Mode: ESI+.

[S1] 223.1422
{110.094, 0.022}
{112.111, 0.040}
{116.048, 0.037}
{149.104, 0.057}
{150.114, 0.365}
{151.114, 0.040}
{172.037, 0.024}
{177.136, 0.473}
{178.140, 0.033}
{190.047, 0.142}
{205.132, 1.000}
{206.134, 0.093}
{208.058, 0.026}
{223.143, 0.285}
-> Composition C12H19N2O2+; not identified further. Estimated probability 0.92. RT = 156 s.
Peak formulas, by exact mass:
m/z 223.143 C12H19N2O2+ precursor
m/z 205.132 C12H17N2O+
m/z 177.136 C11H17N2+
m/z 112.111 C7H14N+

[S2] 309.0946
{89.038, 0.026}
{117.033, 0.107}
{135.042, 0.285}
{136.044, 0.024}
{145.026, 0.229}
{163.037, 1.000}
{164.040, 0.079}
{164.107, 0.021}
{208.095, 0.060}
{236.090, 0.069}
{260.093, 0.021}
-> Composition C15H17O7+; not identified further. Likely class: Cinnamic acids and derivatives. Estimated probability 1.00. RT = 158 s.
Peak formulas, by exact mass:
m/z 163.037 C9H7O3+
m/z 145.026 C9H5O2+
m/z 135.042 C8H7O2+
m/z 117.033 C8H5O+

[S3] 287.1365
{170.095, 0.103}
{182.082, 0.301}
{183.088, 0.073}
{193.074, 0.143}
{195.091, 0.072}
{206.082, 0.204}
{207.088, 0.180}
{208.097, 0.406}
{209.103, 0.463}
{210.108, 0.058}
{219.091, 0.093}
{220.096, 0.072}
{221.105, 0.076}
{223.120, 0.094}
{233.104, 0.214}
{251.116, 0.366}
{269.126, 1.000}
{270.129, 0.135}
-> C16H19N2O3+; most likely C16H18N2O3 as [M+H]+. No structure assigned. Likely class: Harmala alkaloids. Estimated probability 1.00. RT = 163 s.
Peak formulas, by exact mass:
m/z 269.126 C16H17N2O2+
m/z 251.116 C16H15N2O+
m/z 233.104 C16H13N2+
m/z 223.120 C15H15N2+
m/z 221.105 C15H13N2+
m/z 220.096 C12H14NO3+
m/z 219.091 C15H11N2+
m/z 208.097 C11H14NO3+
m/z 207.088 C14H11N2+
m/z 195.091 C13H11N2+
m/z 193.074 C13H9N2+
m/z 170.095 C12H12N+
Possible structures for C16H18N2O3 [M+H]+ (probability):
5-(9H-pyrido[3,4-b]indol-1-yl)pentane-1,2,5-triol, OCC(O)CCC(O)c1nccc2c1[nH]c1ccccc12 (in silico): 7%
CC(C(O)CO)C(O)c1nccc2c1[nH]c1ccccc12 (in silico): 5%
OCC(O)C(O)CCc1nccc2c1[nH]c1ccccc12 (in silico): 3%
none of these: 85%

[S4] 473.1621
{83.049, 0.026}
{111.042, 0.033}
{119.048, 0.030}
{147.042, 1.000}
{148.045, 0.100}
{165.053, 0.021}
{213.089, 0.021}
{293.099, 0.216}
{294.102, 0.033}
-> C21H29O12+; most likely C21H28O12 as [M+H]+. No structure assigned. Estimated probability 0.94. RT = 176 s.
Peak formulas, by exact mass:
m/z 293.099 C15H17O6+
m/z 147.042 C9H7O2+
Possible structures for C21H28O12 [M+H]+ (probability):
CC1OC(OCC2OC(O)C(O)C(O)C2O)C(O)C(O)C1OC(=O)C=Cc1ccc(O)cc1 (in silico): 10%
CC1OC(OCC2OC(O)C(O)C(O)C2O)C(OC(=O)C=Cc2ccc(O)cc2)C(O)C1O (in silico): 5%
none of these: 85%

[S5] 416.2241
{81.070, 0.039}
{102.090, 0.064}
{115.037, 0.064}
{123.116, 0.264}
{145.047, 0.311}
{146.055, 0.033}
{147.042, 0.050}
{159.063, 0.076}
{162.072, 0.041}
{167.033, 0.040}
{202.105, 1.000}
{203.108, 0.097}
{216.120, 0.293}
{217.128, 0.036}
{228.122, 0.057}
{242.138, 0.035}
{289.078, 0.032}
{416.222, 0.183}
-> C20H34NO8+; most likely C20H33NO8 as [M+H]+. No structure assigned. Estimated probability 0.93. RT = 177 s.
Peak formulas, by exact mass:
m/z 416.222 C20H34NO8+ precursor
m/z 228.122 C11H18NO4+
m/z 216.120 C10H18NO4+
m/z 202.105 C9H16NO4+
m/z 159.063 C7H11O4+
m/z 147.042 C9H7O2+
m/z 145.047 C6H9O4+
m/z 123.116 C9H15+
m/z 115.037 C5H7O3+
m/z 102.090 C5H12NO+
Possible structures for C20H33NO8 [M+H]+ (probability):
COC(=O)CCC(=O)OC1CC(C)(C)N(CCOC(=O)CCC(=O)O)C(C)(C)C1 (in silico): 21%
none of these: 79%

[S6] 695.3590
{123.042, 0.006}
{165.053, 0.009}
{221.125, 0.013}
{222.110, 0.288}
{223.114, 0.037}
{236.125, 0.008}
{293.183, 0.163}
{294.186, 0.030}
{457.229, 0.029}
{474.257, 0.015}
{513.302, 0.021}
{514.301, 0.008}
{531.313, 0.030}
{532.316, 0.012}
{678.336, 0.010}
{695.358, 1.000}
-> C37H51N4O9+; most likely C37H50N4O9 as [M+H]+. No structure assigned. Likely class: Phenols. Estimated probability 0.99. RT = 192 s.
Peak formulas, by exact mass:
m/z 695.358 C37H51N4O9+ precursor
m/z 293.183 C16H25N2O3+
m/z 222.110 C12H16NO3+
Possible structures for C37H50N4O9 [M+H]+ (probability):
NCCCN(CCCCN(CCCNC(=O)CCc1ccc(O)c(O)c1)C(=O)CCc1ccc(O)c(O)c1)C(=O)CCc1ccc(O)c(O)c1: 19%
O=C(CCc1ccc(O)c(O)c1)NCCCNCCCCN(CCCNC(=O)CCc1ccc(O)c(O)c1)C(=O)CCc1ccc(O)c(O)c1 (in silico): 19%
none of these: 62%

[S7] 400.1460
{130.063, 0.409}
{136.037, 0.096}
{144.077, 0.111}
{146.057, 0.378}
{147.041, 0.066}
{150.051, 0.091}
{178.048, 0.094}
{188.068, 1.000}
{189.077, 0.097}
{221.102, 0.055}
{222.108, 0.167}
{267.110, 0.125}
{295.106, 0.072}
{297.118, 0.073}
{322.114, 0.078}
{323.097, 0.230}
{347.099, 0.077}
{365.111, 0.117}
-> C20H22N3O6+; most likely C20H21N3O6 as [M+H]+. No structure assigned. Likely class: Carboxylic acids and derivatives. Estimated probability 0.91. RT = 200 s.
Peak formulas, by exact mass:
m/z 365.111 C20H17N2O5+
m/z 347.099 C20H15N2O4+
m/z 323.097 C18H15N2O4+
m/z 295.106 C17H15N2O3+
m/z 267.110 C16H15N2O2+
m/z 188.068 C11H10NO2+
m/z 178.048 C9H8NO3+
m/z 136.037 C7H6NO2+
m/z 130.063 C9H8N+

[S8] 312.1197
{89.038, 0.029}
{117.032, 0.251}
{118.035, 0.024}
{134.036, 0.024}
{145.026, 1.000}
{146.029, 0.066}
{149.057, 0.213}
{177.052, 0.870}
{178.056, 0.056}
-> Composition C18H18NO4+; not identified further. Estimated probability 1.00. RT = 202 s.
Peak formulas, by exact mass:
m/z 177.052 C10H9O3+
m/z 149.057 C9H9O2+
m/z 145.026 C9H5O2+
m/z 117.032 C8H5O+

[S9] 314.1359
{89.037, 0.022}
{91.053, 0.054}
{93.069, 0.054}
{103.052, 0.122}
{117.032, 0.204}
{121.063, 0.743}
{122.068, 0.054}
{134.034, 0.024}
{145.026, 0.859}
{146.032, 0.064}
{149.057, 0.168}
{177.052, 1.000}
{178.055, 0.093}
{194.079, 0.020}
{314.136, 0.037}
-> [M+H]+ of feruloyltyramine (C18H19NO4); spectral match. N(CCc1ccc(O)cc1)=C(O)C=Cc1ccc(O)c(OC)c1. RT = 236 s.
Peak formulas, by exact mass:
m/z 314.136 C18H20NO4+ precursor
m/z 194.079 C10H12NO3+
m/z 177.052 C10H9O3+
m/z 149.057 C9H9O2+
m/z 145.026 C9H5O2+
m/z 121.063 C8H9O+
m/z 117.032 C8H5O+
m/z 103.052 C8H7+
m/z 93.069 C7H9+
m/z 91.053 C7H7+ benzyl/tropylium
m/z 89.037 C7H5+

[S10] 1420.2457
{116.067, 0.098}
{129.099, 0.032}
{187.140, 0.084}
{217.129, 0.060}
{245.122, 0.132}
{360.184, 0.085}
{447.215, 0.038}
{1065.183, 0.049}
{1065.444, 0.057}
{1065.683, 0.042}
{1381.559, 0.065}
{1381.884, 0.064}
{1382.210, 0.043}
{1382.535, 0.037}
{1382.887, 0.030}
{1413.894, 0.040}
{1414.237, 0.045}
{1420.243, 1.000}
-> No confident match or formula. RT = 267 s

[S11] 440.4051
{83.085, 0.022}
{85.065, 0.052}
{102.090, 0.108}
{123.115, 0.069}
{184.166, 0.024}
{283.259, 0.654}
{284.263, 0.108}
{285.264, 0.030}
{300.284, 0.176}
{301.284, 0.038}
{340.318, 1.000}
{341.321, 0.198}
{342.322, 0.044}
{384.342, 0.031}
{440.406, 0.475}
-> C27H54NO3+; most likely C27H53NO3 as [M+H]+. No structure assigned. Estimated probability 0.94. RT = 438 s.
Peak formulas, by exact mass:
m/z 440.406 C27H54NO3+ precursor
m/z 340.318 C21H42NO2+
m/z 283.259 C18H35O2+
m/z 123.115 C9H15+
m/z 102.090 C5H12NO+
m/z 85.065 C5H9O+
Possible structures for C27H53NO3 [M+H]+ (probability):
CCCCCCCCCCCCCCCC(=O)OCCN1C(C)(C)CC(O)CC1(C)C (in silico): 20%
none of these: 80%

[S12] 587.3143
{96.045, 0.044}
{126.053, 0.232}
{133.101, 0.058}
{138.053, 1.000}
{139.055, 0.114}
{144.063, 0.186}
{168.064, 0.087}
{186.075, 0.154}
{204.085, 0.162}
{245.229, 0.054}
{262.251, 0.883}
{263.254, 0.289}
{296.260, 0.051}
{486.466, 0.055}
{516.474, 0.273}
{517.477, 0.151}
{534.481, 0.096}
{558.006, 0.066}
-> Unassigned. RT = 514 s

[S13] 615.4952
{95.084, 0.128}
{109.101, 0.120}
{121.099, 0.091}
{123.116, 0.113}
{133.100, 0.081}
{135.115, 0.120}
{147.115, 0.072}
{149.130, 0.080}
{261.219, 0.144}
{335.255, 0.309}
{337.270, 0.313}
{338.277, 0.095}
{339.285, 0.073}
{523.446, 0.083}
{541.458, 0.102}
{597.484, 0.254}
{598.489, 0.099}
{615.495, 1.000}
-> Best ion formula, uncertain: C39H67O5+. RT = 563 s.
Peak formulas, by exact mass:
m/z 615.495 C39H67O5+ precursor
m/z 597.484 C39H65O4+
m/z 541.458 C36H61O3+
m/z 523.446 C36H59O2+
m/z 339.285 C21H39O3+
m/z 337.270 C21H37O3+
m/z 335.255 C21H35O3+
m/z 261.219 C18H29O+
m/z 149.130 C11H17+
m/z 147.115 C11H15+
m/z 135.115 C10H15+
m/z 133.100 C10H13+
m/z 123.116 C9H15+
m/z 121.099 C9H13+
m/z 109.101 C8H13+
m/z 95.084 C7H11+

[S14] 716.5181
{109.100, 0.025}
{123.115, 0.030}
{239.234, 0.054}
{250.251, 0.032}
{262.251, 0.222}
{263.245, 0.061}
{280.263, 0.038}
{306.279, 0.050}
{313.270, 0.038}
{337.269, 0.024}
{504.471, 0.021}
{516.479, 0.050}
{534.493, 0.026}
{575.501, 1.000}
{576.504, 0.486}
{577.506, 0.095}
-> Level 3: PE 34:2 | C39H74NO8P | [M+H]+. RT = 570 s.
Peak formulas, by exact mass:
m/z 575.501 C37H67O4+
m/z 306.279 C20H36NO+
m/z 262.251 C18H32N+
m/z 239.234 C16H31O+

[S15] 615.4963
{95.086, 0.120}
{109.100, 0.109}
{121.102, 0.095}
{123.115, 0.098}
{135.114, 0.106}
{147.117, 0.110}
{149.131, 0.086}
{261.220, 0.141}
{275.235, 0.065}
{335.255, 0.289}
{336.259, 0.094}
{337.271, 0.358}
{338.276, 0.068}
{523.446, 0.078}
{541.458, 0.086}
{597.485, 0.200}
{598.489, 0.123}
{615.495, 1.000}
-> Best ion formula, uncertain: C39H67O5+. RT = 595 s.
Peak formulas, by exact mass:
m/z 615.495 C39H67O5+ precursor
m/z 597.485 C39H65O4+
m/z 541.458 C36H61O3+
m/z 523.446 C36H59O2+
m/z 337.271 C21H37O3+
m/z 335.255 C21H35O3+
m/z 275.235 C19H31O+
m/z 261.220 C18H29O+
m/z 149.131 C11H17+
m/z 147.117 C11H15+
m/z 123.115 C9H15+
m/z 109.100 C8H13+
m/z 95.086 C7H11+

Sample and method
Organism: Solanum tuberosum
MS platform: maXis
Preparation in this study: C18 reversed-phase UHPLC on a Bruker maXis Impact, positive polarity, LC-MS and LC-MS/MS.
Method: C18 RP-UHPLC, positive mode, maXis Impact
Data set: Food potato 2018
